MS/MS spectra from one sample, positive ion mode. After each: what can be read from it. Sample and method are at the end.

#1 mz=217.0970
189.1022(38) C11H13N2O+ (CO lost), 172.0757(6) C11H10NO+ (CH3NO lost), 161.1074(9) C10H13N2+ (C2O2 lost), 155.0699(11), 144.0808(12) C10H10N+ (C2H3NO2 lost), 134.0966(4), 120.0809(12) C8H10N+ (C4H3NO2 lost), 112.9732(4), 111.0441(5) C6H7O2+, 91.0546(100) C7H7+, 72.8747(4)
Result: Composition C12H13N2O2+; not identified further. Elutes at 1.6 min.

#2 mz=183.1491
183.1492(13) precursor, 155.1543(12) C9H19N2+ (CO lost), 155.1178(100) C8H15N2O+ (C2H4 lost), 138.1277(27) C9H16N+ (CH3NO lost), 127.1231(56) C7H15N2+ (C3H4O lost), 113.9641(4), 112.0633(5), 99.0555(11) C4H7N2O+ (C6H12 lost), 98.0968(13) C6H12N+ (C4H7NO lost), 86.0969(27) C5H12N+ (C5H7NO lost), 84.0810(6) C5H10N+ (C5H9NO lost), 74.0969(13) C4H12N+, 70.0657(28) C4H8N+, 69.0703(5) C5H9+
Result: Composition C10H19N2O+; not identified further. Elutes at 1.5 min.

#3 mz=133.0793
118.1158(5), 105.0704(10), 91.0547(5), 88.0219(100) C3H6NS+ (C2H7N lost), 78.9763(4), 65.0494(5), 64.9168(4)
Result: C5H13N2S+; most likely C5H12N2S as [M+H]+. No structure assigned. Elutes at 2.1 min.
Chance of each structure for C5H12N2S [M+H]+: 0.43 Tetramethylthiourea, CN(C)C(=S)N(C)C; 0.57 none of these

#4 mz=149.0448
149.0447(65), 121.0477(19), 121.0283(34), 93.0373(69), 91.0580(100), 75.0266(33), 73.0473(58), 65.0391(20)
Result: No confident match or formula. Elutes at 2.0 min.

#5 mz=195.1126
180.1016(5), 169.1333(49), 154.0738(8), 152.1078(3), 141.1381(16), 124.1122(19) C8H14N+ (C2HNO2 lost), 100.0757(14) C5H10NO+ (C5H5NO lost), 98.0603(19) C5H8NO+ (C5H7NO lost), 72.0813(72) C4H10N+, 70.0657(100) C4H8N+, 57.0703(6) C4H9+, 55.0549(4)
Result: Composition C10H15N2O2+; not identified further. Class: Carboxylic acids and derivatives. Elutes at 0.4 min.
Chance of each structure: 0.15 O=C1C2CCCN2C(=O)C2CCCN12 as [M+H]+; 0.05 staphyloamide B, CC(C)C1NC(=O)C2(O)CCCN2C1=O as [M+H-H2O]+; 0.05 2-(pyrrolidine-1-carbonyl)pyrrolidine-1-carboxylic acid, O=C(C1CCCN1C(=O)O)N1CCCC1 as [M+H-H2O]+; 0.75 none of these

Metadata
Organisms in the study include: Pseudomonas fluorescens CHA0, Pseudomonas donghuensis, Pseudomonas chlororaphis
Acquired on: Q Exactive HF
Preparation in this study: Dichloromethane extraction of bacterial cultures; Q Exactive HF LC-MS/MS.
Sample metadata: extract: dichloromethane
Dataset: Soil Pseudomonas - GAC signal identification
